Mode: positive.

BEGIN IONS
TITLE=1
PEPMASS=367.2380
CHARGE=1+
136.1663 3
155.9196 3
170.9492 3
176.1433 73 C12H18N+
190.0864 29 C11H12NO2+
196.8776 3
222.8979 3
228.9650 5
248.1243 3
285.7146 3
294.1849 29 C20H24NO+ loss of C3H7NO
322.1801 32 C21H24NO2+ loss of C2H7N
367.2379 100 C23H31N2O2+ precursor
END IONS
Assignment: 2-Benzyl-2-dimethylamino-1-(4-morpholinophenyl)-1-butanone, CCC(Cc1ccccc1)(C(=O)c1ccc(N2CCOCC2)cc1)N(C)C; C23H30N2O2, [M+H]+. No standard was run. Estimated probability 0.92. Retention 2.6 min. Collision energy 23.
Ranked candidates for C23H30N2O2 [M+H]+: 2-Benzyl-2-dimethylamino-1-(4-morpholinophenyl)-1-butanone, CCC(Cc1ccccc1)(C(=O)c1ccc(N2CCOCC2)cc1)N(C)C, p=0.92; other, p=0.08

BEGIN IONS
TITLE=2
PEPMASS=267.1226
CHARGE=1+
71.0491 3 C4H7O+
74.0136 1
83.0492 6 C5H7O+
101.0597 6 C5H9O2+
105.0101 1
107.0491 16 C7H7O+
149.0596 2 C9H9O2+
159.0802 2 C11H11O+
161.0810 2 C7H13O4+
228.9631 1
248.9936 1
267.1226 100 C14H19O5+ precursor
END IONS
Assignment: Ion formula C14H19O5+; adduct and structure open. Estimated probability 0.99. Retention 2.7 min. Collision energy 23.

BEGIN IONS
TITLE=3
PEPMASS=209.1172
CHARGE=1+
83.0857 4 C6H11+
95.0855 8 C7H11+
109.1013 5 C8H13+
121.1011 4 C9H13+ loss of C3H4O3
125.0960 12 C8H13O+ loss of C4H4O2
135.0804 80 C9H11O+ loss of C3H6O2
135.1167 10 C10H15+ loss of C2H2O3
151.1480 10
153.1275 19 C10H17O+ loss of C2O2
167.1430 7
191.1795 8
202.0894 5
209.1171 100 C12H17O3+ precursor
END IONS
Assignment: Ion formula C12H17O3+; adduct and structure open. Estimated probability 0.99. Retention 2.7 min. Collision energy 23.

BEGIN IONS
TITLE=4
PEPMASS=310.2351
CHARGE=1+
101.0395 2
107.0491 6 C7H7O+
310.2352 100 C16H33NNaO3+ precursor
END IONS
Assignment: [M+Na]+ of C16H33NO3: Lauryl diethanolamide, CCCCCCCCCCCC(=O)N(CCO)CCO, or an isomer much like it. Another ion of the same compound would help confirm this. Estimated probability 0.92. Retention 2.7 min. Collision energy 23.

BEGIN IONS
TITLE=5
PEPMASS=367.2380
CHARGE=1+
52.0038 12
99.8544 10
176.1432 55 C12H18N+
190.0864 34 C11H12NO2+
228.9581 12
228.9711 14
294.1853 21 C20H24NO+ loss of C3H7NO
322.1811 20 C21H24NO2+ loss of C2H7N
367.2392 100 C23H31N2O2+ precursor
END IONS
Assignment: 2-Benzyl-2-dimethylamino-1-(4-morpholinophenyl)-1-butanone, CCC(Cc1ccccc1)(C(=O)c1ccc(N2CCOCC2)cc1)N(C)C; C23H30N2O2, [M+H]+. No standard was run. Estimated probability 0.90. Retention 2.8 min. Collision energy 23.
Ranked candidates for C23H30N2O2 [M+H]+: 2-Benzyl-2-dimethylamino-1-(4-morpholinophenyl)-1-butanone, CCC(Cc1ccccc1)(C(=O)c1ccc(N2CCOCC2)cc1)N(C)C, p=0.90; other, p=0.10

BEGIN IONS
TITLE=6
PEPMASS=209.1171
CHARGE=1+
62.9197 2
85.1010 3 C6H13+
95.0856 6 C7H11+
109.1014 5 C8H13+
125.0961 4 C8H13O+ loss of C4H4O2
131.0488 3 C9H7O+ loss of C3H10O2
135.0804 70 C9H11O+ loss of C3H6O2
135.1166 3
153.1281 3 C10H17O+ loss of C2O2
167.1434 4
191.1801 6
209.1172 100 C12H17O3+ precursor
END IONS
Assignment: Ion formula C12H17O3+; adduct and structure open. Estimated probability 0.99. Retention 2.9 min. Collision energy 23.

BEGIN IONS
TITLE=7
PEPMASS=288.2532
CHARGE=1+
50.0665 2
69.0308 2
88.0756 36 C4H10NO+
91.0625 2
103.0841 2
106.0862 35 C4H12NO2+
227.2005 20 C14H27O2+ loss of C2H7NO
256.2635 3
258.8744 2
269.8462 2
288.2531 100 C16H34NO3+ precursor
END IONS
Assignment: [M+H]+ of C16H33NO3: Lauryl diethanolamide, CCCCCCCCCCCC(=O)N(CCO)CCO, or an isomer much like it. Class: Fatty Acyls. Estimated probability 0.97. Retention 2.9 min. Collision energy 23.
Ranked candidates for C16H33NO3 [M+H]+: Lauryl diethanolamide, CCCCCCCCCCCC(=O)N(CCO)CCO, p=0.16; other, p=0.84

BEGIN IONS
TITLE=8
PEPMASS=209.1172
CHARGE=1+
60.0218 2
65.0243 2
70.9147 2
128.0805 2
131.0496 3 C9H7O+ loss of C3H10O2
135.0804 77 C9H11O+ loss of C3H6O2
149.0234 2
153.1277 4 C10H17O+ loss of C2O2
179.1277 2
188.2400 2
209.1172 100 C12H17O3+ precursor
END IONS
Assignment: Ion formula C12H17O3+; adduct and structure open. Estimated probability 0.97. Retention 3.1 min. Collision energy 23.

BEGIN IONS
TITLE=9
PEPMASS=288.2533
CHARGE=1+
66.0822 3
88.0757 42 C4H10NO+
106.0863 40 C4H12NO2+
202.0778 21
227.2007 20 C14H27O2+ loss of C2H7NO
228.9633 4
288.2533 100 C16H34NO3+ precursor
END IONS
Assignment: [M+H]+ of C16H33NO3: Lauryl diethanolamide, CCCCCCCCCCCC(=O)N(CCO)CCO, or an isomer much like it. Estimated probability 0.96. Retention 3.1 min. Collision energy 23.
Ranked candidates for C16H33NO3 [M+H]+: Lauryl diethanolamide, CCCCCCCCCCCC(=O)N(CCO)CCO, p=0.15; other, p=0.85

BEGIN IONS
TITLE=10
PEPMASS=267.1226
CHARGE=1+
83.0492 8 C5H7O+
101.0597 6 C5H9O2+
107.0494 16 C7H7O+
217.0513 4
226.7889 5
243.0801 4
267.1226 100 C14H19O5+ precursor
END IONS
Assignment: Ion formula C14H19O5+; adduct and structure open. Estimated probability 0.98. Retention 3.2 min. Collision energy 23.
Ranked candidates for C14H18O5 [M+H]+: COC1CC(O)C2OC(c3ccccc3)OCC2O1, p=0.20; Methyl 4,6-O-benzylidene-3-deoxy-a-glucopyranoside, COC1OC2COC(c3ccccc3)OC2CC1O, p=0.09; other, p=0.71

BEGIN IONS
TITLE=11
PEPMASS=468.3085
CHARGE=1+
93.0562 17
104.1069 21 C5H14NO+
184.0732 100 C5H15NO4P+
228.9662 16
280.8641 21
318.0085 17
403.3484 20
468.3091 48 C22H47NO7P+ precursor
END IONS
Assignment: lysophosphatidylcholine; LPC 14:0; C22H46NO7P; [M+H]+. Retention 3.2 min. Collision energy 23.

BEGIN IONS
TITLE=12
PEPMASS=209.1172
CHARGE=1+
135.0805 76 C9H11O+ loss of C3H6O2
149.0231 5
191.1432 3
191.1801 3
202.0896 4
209.1172 100 C12H17O3+ precursor
END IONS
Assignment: Ion formula C12H17O3+; adduct and structure open. Estimated probability 0.97. Retention 3.2 min. Collision energy 23.

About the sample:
Sample origin: Homo sapiens
MS platform: Thermo Orbitrap Exploris 240
Sample: treatment: HCMV infection (TB40/E-GFP); time: 72 hours post infection; strain: HFF-hTERT fibroblasts; material: cultured fibroblast cells; sample source: Primary human fibroblast cells (HFF)
Dataset: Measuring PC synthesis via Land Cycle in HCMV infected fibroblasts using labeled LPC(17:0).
